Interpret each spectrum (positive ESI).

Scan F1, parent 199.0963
strong (>30%): 181.0859 [C10H13O3+ (H2O lost)] 99.0445 [C5H7O2+ (C5H8O2 lost)] 183.1017
medium (5-30%): 121.0650 [C8H9O+ (C2H6O3 lost)] 93.0704 [C7H9+ (C3H6O4 lost)] 95.0496 [C6H7O+ (C4H8O3 lost)] 165.0911 165.0547 [C9H9O3+ (CH6O lost)] 155.1066 [C9H15O2+ (CO2 lost)] 137.0598 [C8H9O2+ (C2H6O2 lost)] 109.0652 [C7H9O+ (C3H6O3 lost)] 182.0895 97.0652 [C6H9O+ (C4H6O3 lost)] 123.0443 [C7H7O2+ (C3H8O2 lost)] 137.0960 [C9H13O+ (CH2O3 lost)] 127.0755 [C7H11O2+ (C3H4O2 lost)] 95.0860 [C7H11+ (C3H4O4 lost)] 141.0910 [C8H13O2+ (C2H2O2 lost)] 123.0806 125.0614 166.0624 139.0755 [C8H11O2+ (C2H4O2 lost)] 81.0704 [C6H9+ (C4H6O4 lost)] 140.0467 91.0547 [C7H7+ (C3H8O4 lost)] 111.0808 [C7H11O+ (C3H4O3 lost)] 153.0910 [C9H13O2+ (CH2O2 lost)] 135.0807 149.0599 [C9H9O2+ (CH6O2 lost)] 109.1016 [C8H13+ (C2H2O4 lost)] 183.0662 [C9H11O4+ (CH4 lost)] 169.0520 107.0871 119.0858 [C9H11+ (CH4O4 lost)]
weak (<5%): 163.0776 147.0805
Result: Composition C10H15O4+; not identified further. Retention time: 91 s.

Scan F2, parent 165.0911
strong (>30%): 137.0961 [C9H13O+ (CO lost)] 123.0806 84.9603 165.0910 [C10H13O2+ precursor] 109.0651 [C7H9O+ (C3H4O lost)] 147.0804 [C10H11O+ (H2O lost)] 109.1015 [C8H13+ (C2O2 lost)] 119.0858 [C9H11+ (CH2O2 lost)]
medium (5-30%): 107.0858 [C8H11+ (C2H2O2 lost)] 95.0860 [C7H11+ (C3H2O2 lost)] 81.0705 [C6H9+ (C4H4O2 lost)] 95.0496 [C6H7O+ (C4H6O lost)] 93.0704 [C7H9+ (C3H4O2 lost)] 121.1014 123.0445 [C7H7O2+ (C3H6 lost)] 141.9786 149.0962 91.0557 137.0600 [C8H9O2+ (C2H4 lost)] 155.1066 105.0702 [C8H9+ (C2H4O2 lost)] 102.9707 138.1001 79.0549 [C6H7+ (C4H6O2 lost)] 85.0653 [C5H9O+ (C5H4O lost)] 125.0965 120.0822 131.0856 121.0663 124.0862 142.9687 125.0598 [C7H9O2+ (C3H4 lost)] 149.0598 [C9H9O2+ (CH4 lost)] 107.0495 [C7H7O+ (C3H6O lost)] 148.0847 118.9634
Result: Composition C10H13O2+; not identified further. Retention time: 91 s.

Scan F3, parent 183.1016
strong (>30%): 125.0598 [C7H9O2+ (C3H6O lost)] 165.0909 [C10H13O2+ (H2O lost)] 99.0444 [C5H7O2+ (C5H8O lost)] 123.0806 137.0960 [C9H13O+ (CH2O2 lost)] 183.1014 [C10H15O3+ precursor] 97.0652 [C6H9O+ (C4H6O2 lost)] 93.0703 [C7H9+ (C3H6O3 lost)] 95.0859 [C7H11+ (C3H4O3 lost)]
medium (5-30%): 155.1065 [C9H15O2+ (CO lost)] 147.0803 [C10H11O+ (2 H2O lost)] 119.0857 [C9H11+ (CH2O2 + H2O lost)] 109.1014 [C8H13+ (C2H2O3 lost)] 81.0704 [C6H9+ (C4H6O3 lost)] 127.0753 [C7H11O2+ (C3H4O lost)] 141.0909 [C8H13O2+ (C2H2O lost)] 126.0631 166.0958 109.0651 [C7H9O+ (C3H6O2 lost)] 113.9639 95.0496 [C6H7O+ (C4H8O2 lost)] 138.0996 124.0839 101.0601 [C5H9O2+ (C5H6O lost)] 138.0909
weak (<5%): 123.0444 [C7H7O2+ (C3H8O lost)] 105.0702 [C8H9+ (C2H6O3 lost)] 85.0653 [C5H9O+ (C5H6O2 lost)] 83.0497 [C5H7O+ (C5H8O2 lost)] 137.0599 [C8H9O2+ (C2H6O lost)] 113.0599 [C6H9O2+ (C4H6O lost)]
Result: Composition C10H15O3+; not identified further. Retention time: 94 s.

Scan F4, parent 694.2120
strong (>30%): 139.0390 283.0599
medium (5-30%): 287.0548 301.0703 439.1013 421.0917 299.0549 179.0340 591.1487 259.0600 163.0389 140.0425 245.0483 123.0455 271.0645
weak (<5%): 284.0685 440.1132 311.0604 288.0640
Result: No annotation. Retention time: 98 s.

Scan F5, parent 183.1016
strong (>30%): 125.0598 [C7H9O2+ (C3H6O lost)] 165.0910 [C10H13O2+ (H2O lost)] 123.0806 137.0961 [C9H13O+ (CH2O2 lost)] 99.0445 [C5H7O2+ (C5H8O lost)] 183.1015 [C10H15O3+ precursor] 97.0652 [C6H9O+ (C4H6O2 lost)] 95.0860 [C7H11+ (C3H4O3 lost)] 93.0703 [C7H9+ (C3H6O3 lost)] 147.0804 [C10H11O+ (2 H2O lost)] 153.0546 [C8H9O3+ (C2H6 lost)]
medium (5-30%): 119.0857 [C9H11+ (CH2O2 + H2O lost)] 113.9639 155.1065 [C9H15O2+ (CO lost)] 81.0704 [C6H9+ (C4H6O3 lost)] 95.0496 [C6H7O+ (C4H8O2 lost)] 109.1014 [C8H13+ (C2H2O3 lost)] 123.0443 [C7H7O2+ (C3H8O lost)] 166.0956 154.0622 [C8H10O3+•] 131.9744 141.0909 [C8H13O2+ (C2H2O lost)] 127.0754 [C7H11O2+ (C3H4O lost)] 109.0651 [C7H9O+ (C3H6O2 lost)] 126.0631 85.0290 [C4H5O2+ (C6H10O lost)] 124.0838 105.0701 [C8H9+ (C2H6O3 lost)] 79.0548 [C6H7+ (C4H8O3 lost)] 101.0601 [C5H9O2+ (C5H6O lost)] 139.0753 [C8H11O2+ (C2H4O lost)] 85.0652 [C5H9O+ (C5H6O2 lost)] 138.0996 159.9689 138.0910
weak (<5%): 83.0497 [C5H7O+ (C5H8O2 lost)]
Result: Composition C10H15O3+; not identified further. Retention time: 100 s.

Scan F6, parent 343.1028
strong (>30%): 181.0495 [C9H9O4+ (C6H10O5 lost)]
medium (5-30%): 193.0495 [C10H9O4+ (C5H10O5 lost)] 123.0443 [C7H7O2+] 182.0555 165.0545 [C9H9O3+ (C6H10O6 lost)] 81.0348 325.0918 [C15H17O8+ (H2O lost)] 140.0468 116.0708
weak (<5%): 163.0412 155.0699 [C8H11O3+ (C7H8O6 lost)] 163.0755 [C10H11O2+ (C5H8O7 lost)] 85.0290 [C4H5O2+] 327.0856
Result: Composition C15H19O9+; not identified further. Retention time: 100 s.

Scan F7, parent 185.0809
strong (>30%): 153.0546 [C8H9O3+ (CH4O lost)] 185.0808 [C9H13O4+ precursor] 125.0598 [C7H9O2+ (C2H4O2 lost)]
medium (5-30%): 154.0623 [C8H10O3+•] 170.0573 139.0390 [C7H7O3+ (C2H6O lost)] 151.0390 110.0365
weak (<5%): 123.0442 [C7H7O2+ (C2H6O2 lost)] 155.0338 [C7H7O4+ (C2H6 lost)]
Result: [M+H]+ of 3,4,5-Trimethoxyphenol (C9H12O4); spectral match. COc1cc(O)cc(OC)c1OC. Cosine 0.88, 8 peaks. Retention time: 102 s.

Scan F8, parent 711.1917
strong (>30%): 127.0391 [C6H7O3+] 139.0389 [C7H7O3+] 247.0599 [C13H11O5+] 163.0412 123.0442 [C7H7O2+] 291.0860 [C15H15O6+] 287.0547 [C15H11O6+] 409.0915 [C22H17O8+]
medium (5-30%): 271.0599 [C15H11O5+] 135.0441 [C8H7O2+] 289.0707 [C15H13O6+] 275.0547 [C14H11O6+] 259.0597 [C14H11O5+] 301.0701 [C16H13O6+] 151.0390 [C8H7O3+] 427.1013 [C22H19O9+] 283.0600 [C16H11O5+] 165.0571 292.0893 257.0442 [C14H9O5+] 128.0427 140.0422 299.0549 [C16H11O6+] 410.0961 233.0481 167.0336 [C8H7O4+] 229.0496 [C13H9O4+] 288.0581 248.0675 191.0334 [C10H7O4+] 243.0691 290.0792 147.0459 245.0484 205.0523 428.1154
Result: Ion C35H35O16+, likely [M+H]+ of C35H34O16; structure open. Retention time: 102 s.
Possible structures for C35H34O16 [M+H]+ (probability): 16% Oc1cc(O)c2c(c1)OC(c1ccc(O)c(O)c1)C(OC1OCC(O)C(O)C1O)C2c1c(O)cc(O)c2c1OC(c1ccc(O)c(O)c1)C(O)C2 (in silico); 6% Oc1cc(O)c2c(c1)OC(c1ccc(O)c(O)c1)C(O)C2c1c(OC2OCC(O)C(O)C2O)cc(O)c2c1OC(c1ccc(O)c(O)c1)C(O)C2; 78% none of these

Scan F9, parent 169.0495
strong (>30%): 141.0546 [C7H9O3+ (CO lost)] 169.0495 [C8H9O4+ precursor] 109.0287 [C6H5O2+ (C2H4O2 lost)]
medium (5-30%): 126.0313 [C6H6O3+•] 109.0651 81.0705 [C6H9+ (C2O4 lost)] 111.0443 [C6H7O2+ (C2H2O2 lost)] 142.0580 123.0806 155.0339 [C7H7O4+ (CH2 lost)] 81.0341 [C5H5O+ (C3H4O3 lost)]
weak (<5%): 111.0079 [C5H3O3+ (C3H6O lost)] 154.0260 151.0753
Result: Composition C8H9O4+; not identified further. Retention time: 104 s.

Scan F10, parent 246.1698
strong (>30%): 114.0552 95.0496 [C6H7O+ (C6H17NO3 lost)] 124.0871 153.0909 [C9H13O2+ (C3H11NO2 lost)] 115.0392 [C5H7O3+ (C7H17NO lost)]
medium (5-30%): 86.0970 183.0306 99.0446 [C5H7O2+ (C7H17NO2 lost)] 157.0607 211.1327 [C12H19O3+ (H2O + NH3 lost)] 187.0602 211.0965 193.0889 109.0663 139.0409 86.0609 151.0392 169.1247 192.0363 87.0445 [C4H7O2+ (C8H17NO2 lost)] 165.0914 [C10H13O2+ (C2H11NO2 lost)] 183.1015 [C10H15O3+ (C2H9NO lost)] 123.0821 171.0677
weak (<5%): 246.1718 [C12H24NO4+ precursor] 125.0614 119.0871
Result: Composition C12H24NO4+; not identified further. Retention time: 106 s.

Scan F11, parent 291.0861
strong (>30%): 139.0389 [C7H7O3+ (C8H8O3 lost)] 123.0442 [C7H7O2+ (C8H8O4 lost)]
medium (5-30%): 147.0439 [C9H7O2+ (C6H8O4 lost)] 165.0546 [C9H9O3+ (C6H6O3 lost)] 207.0650 [C11H11O4+ (C4H4O2 lost)] 140.0422 291.0860 [C15H15O6+ precursor]
weak (<5%): 124.0475 161.0596 [C10H9O2+ (C5H6O4 lost)]
Result: C15H14O6, seen as [M+H]+. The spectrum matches epicatechin, Oc1cc(O)c2c(c1)OC(c1ccc(O)c(O)c1)C(O)C2 (MSI level 2). Alternative with the same formula: 3`,4,4`,5,7-Pentahydroxyflavan (Oc1cc(O)c2c(c1)OC(c1ccc(O)c(O)c1)CC2O). Retention time: 107 s.

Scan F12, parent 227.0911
strong (>30%): 167.0703 [C9H11O3+ (C2H4O2 lost)] 178.0624 [C10H10O3+•] 209.0807 [C11H13O4+ (H2O lost)]
medium (5-30%): 227.0906 [C11H15O5+ precursor] 195.0651 [C10H11O4+ (CH4O lost)] 166.0624 [C9H10O3+•] 181.0858 [C10H13O3+ (CH2O2 lost)] 139.0754 [C8H11O2+ (C3H4O3 lost)] 95.0496 [C6H7O+ (C5H8O4 lost)] 168.0738 109.0652 [C7H9O+ (C4H6O4 lost)] 99.0445 [C5H7O2+ (C6H8O3 lost)] 179.0663 152.0470 163.0389 [C9H7O3+ (C2H8O2 lost)] 210.0843 151.0754 [C9H11O2+ (C2H4O3 lost)] 137.0598 [C8H9O2+ (C3H6O3 lost)] 183.0650 [C9H11O4+ (C2H4O lost)] 125.0600 [C7H9O2+ (C4H6O3 lost)] 123.0806 135.0444 [C8H7O2+ (C3H8O3 lost)] 183.0303 196.0717 155.0702 [C8H11O3+ (C3H4O2 lost)]
weak (<5%): 153.0912 [C9H13O2+ (C2H2O3 lost)] 191.1066
Result: Composition C11H15O5+; not identified further. May be an in-source fragment. Retention time: 109 s.

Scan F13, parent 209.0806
strong (>30%): 194.0573 [C10H10O4+•] 178.0623 [C10H10O3+•] 99.0444 [C5H7O2+ (C6H6O2 lost)] 209.0805 [C11H13O4+ precursor]
medium (5-30%): 179.0338 [C9H7O4+ (C2H6 lost)] 166.0624 [C9H10O3+•] 181.0858 [C10H13O3+ (CO lost)] 95.0496 [C6H7O+ (C5H6O3 lost)] 109.0651 [C7H9O+ (C4H4O3 lost)] 195.0606 135.0804 169.1222 149.0597 [C9H9O2+ (C2H4O2 lost)] 179.0662 151.0753 [C9H11O2+ (C2H2O2 lost)] 153.0909 [C9H13O2+ (C2O2 lost)] 93.0703 [C7H9+ (C4H4O4 lost)] 123.0805 133.1011 151.1116 149.0961
weak (<5%): 121.0650 [C8H9O+ (C3H4O3 lost)] 107.0859 [C8H11+ (C3H2O4 lost)] 163.0388 [C9H7O3+ (C2H6O lost)]
Result: Composition C11H13O4+; not identified further. May be an in-source fragment. Retention time: 109 s.

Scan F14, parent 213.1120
strong (>30%): 167.0702 [C9H11O3+ (C2H6O lost)] 107.0494 [C7H7O+ (C4H10O3 lost)] 163.0752 [C10H11O2+ (CH6O2 lost)]
medium (5-30%): 195.1014 [C11H15O3+ (H2O lost)] 130.1227 135.0804 168.0735 213.1116 [C11H17O4+ precursor] 99.0445 [C5H7O2+ (C6H10O2 lost)] 127.1119 [C8H15O+ (C3H2O3 lost)] 81.0705 [C6H9+ (C5H8O4 lost)] 155.1065 [C9H15O2+ (C2H2O2 lost)]
weak (<5%): 95.0496 [C6H7O+ (C5H10O3 lost)] 196.1050 164.0785 107.0858 [C8H11+ (C3H6O4 lost)]
Result: Composition C11H17O4+; not identified further. Class: Phenols. Retention time: 111 s.

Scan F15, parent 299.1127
strong (>30%): 194.0573 [C10H10O4+•] 209.0806 [C11H13O4+ (C3H6O3 lost)] 251.0912 [C13H15O5+ (CH4O2 lost)]
medium (5-30%): 192.0780 [C11H12O3+•] 197.0808 [C10H13O4+ (C4H6O3 lost)] 235.0964 [C13H15O4+ (CH2O2 + H2O lost)] 223.0962 [C12H15O4+ (C2H4O3 lost)] 185.0808 [C9H13O4+ (C5H6O3 lost)] 263.0913 [C14H15O5+ (2 H2O lost)] 236.0675 [C12H12O5+•] 259.0653 195.0610 220.0728 [C12H12O4+•] 208.0729 [C11H12O4+•] 268.0702 182.0573 178.0624 223.0548 281.1012 [C14H17O6+ (H2O lost)] 195.1012 [C11H15O3+ (C3H4O4 lost)] 181.0858 [C10H13O3+ (C4H6O4 lost)] 252.0945 210.0841 91.0395 [C3H7O3+] 221.0794 193.0829
weak (<5%): 153.0547 [C8H9O3+ (C6H10O4 lost)] 237.0725 179.0340 [C9H7O4+ (C5H12O3 lost)] 233.0806 [C13H13O4+ (CH6O3 lost)] 81.0341 [C5H5O+] 86.0970
Result: Composition C14H19O7+; not identified further. Retention time: 111 s.

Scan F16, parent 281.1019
strong (>30%): 263.0913 [C14H15O5+ (H2O lost)] 81.0341 [C5H5O+] 221.0807 [C12H13O4+ (C2H4O2 lost)]
medium (5-30%): 235.0961 [C13H15O4+ (CH2O2 lost)] 204.0780 [C12H12O3+•] 220.0727 [C12H12O4+•] 281.1016 [C14H17O6+ precursor] 191.0702 [C11H11O3+ (C3H6O3 lost)] 264.0948 209.0807 [C11H13O4+ (C3H4O2 lost)] 234.0885 [C13H14O4+•] 219.0655 [C12H11O4+ (C2H6O2 lost)] 192.0776 [C11H12O3+•] 181.0859 [C10H13O3+ (C4H4O3 lost)] 206.0571 [C11H10O4+•] 223.0962 [C12H15O4+ (C2H2O2 lost)] 251.0912 [C13H15O5+ (CH2O lost)] 265.1415 195.1016 [C11H15O3+ (C3H2O3 lost)] 222.0844 207.1013 [C12H15O3+ (C2H2O3 lost)] 250.0834 178.0624 185.0808 [C9H13O4+ (C5H4O2 lost)] 205.0499 [C11H9O4+ (C3H8O2 lost)] 176.0832 99.0445 [C5H7O2+ (C9H10O4 lost)] 197.0809 [C10H13O4+ (C4H4O2 lost)] 248.0680 203.0702 [C12H11O3+ (C2H6O3 lost)] 219.1007 [C13H15O3+ (CH2O3 lost)] 189.0545 [C11H9O3+ (C3H8O3 lost)] 127.0390 [C6H7O3+ (C8H10O3 lost)] 208.0734 233.0443 [C12H9O5+ (C2H8O lost)] 205.0816
Result: Composition C14H17O6+; not identified further. Retention time: 113 s.

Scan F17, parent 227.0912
strong (>30%): 167.0702 [C9H11O3+ (C2H4O2 lost)] 99.0445 [C5H7O2+ (C6H8O3 lost)] 178.0624 [C10H10O3+•] 95.0496 [C6H7O+ (C5H8O4 lost)] 209.0808 [C11H13O4+ (H2O lost)]
medium (5-30%): 227.0908 [C11H15O5+ precursor] 109.0651 [C7H9O+ (C4H6O4 lost)] 135.0805 169.1222 153.0909 [C9H13O2+ (C2H2O3 lost)] 123.0806 181.0857 [C10H13O3+ (CH2O2 lost)] 166.0626 [C9H10O3+•] 195.0651 [C10H11O4+ (CH4O lost)] 151.1117 139.0752 [C8H11O2+ (C3H4O3 lost)] 107.0859 [C8H11+ (C3H4O5 lost)] 155.0702 [C8H11O3+ (C3H4O2 lost)] 133.1012 168.0739 93.0703 [C7H9+ (C4H6O5 lost)] 149.0960 [C10H13O+ (CH2O4 lost)] 167.1066 109.1014 [C8H13+ (C3H2O5 lost)] 151.0756 [C9H11O2+ (C2H4O3 lost)] 111.0807 [C7H11O+ (C4H4O4 lost)] 163.0387 [C9H7O3+ (C2H8O2 lost)] 179.0659 121.1014 137.0597 [C8H9O2+ (C3H6O3 lost)] 95.0860 [C7H11+ (C4H4O5 lost)] 209.1530 210.0843 125.0598 [C7H9O2+ (C4H6O3 lost)] 152.0468 211.1328
Result: Composition C11H15O5+; not identified further. May be an in-source fragment. Retention time: 114 s.

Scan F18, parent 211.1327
strong (>30%): 99.0444 [C5H7O2+ (C7H12O lost)] 95.0496 [C6H7O+ (C6H12O2 lost)]
medium (5-30%): 169.1222 [C10H17O2+ (C2H2O lost)] 135.0804 109.0651 [C7H9O+ (C5H10O2 lost)] 153.0909 [C9H13O2+ (C3H6O lost)] 151.1117 [C10H15O+ (C2H4O2 lost)] 133.1012 [C10H13+ (C2H6O3 lost)] 93.0703 [C7H9+ (C5H10O3 lost)] 100.0477 211.1323 [C12H19O3+ precursor] 130.1227
weak (<5%): 175.1115 [C12H15O+ (2 H2O lost)] 107.0858 [C8H11+ (C4H8O3 lost)] 95.0860 [C7H11+ (C5H8O3 lost)] 170.1256 111.0807 [C7H11O+ (C5H8O2 lost)]
Result: Composition C12H19O3+; not identified further. Retention time: 114 s.

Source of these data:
Listed for the study as a whole: Homo sapiens, environmental samples
Mass spectrometer: Orbitrap (Q-Exactive)
Study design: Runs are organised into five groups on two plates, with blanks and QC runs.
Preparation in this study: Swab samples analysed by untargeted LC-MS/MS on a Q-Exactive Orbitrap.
Run details: material: swab
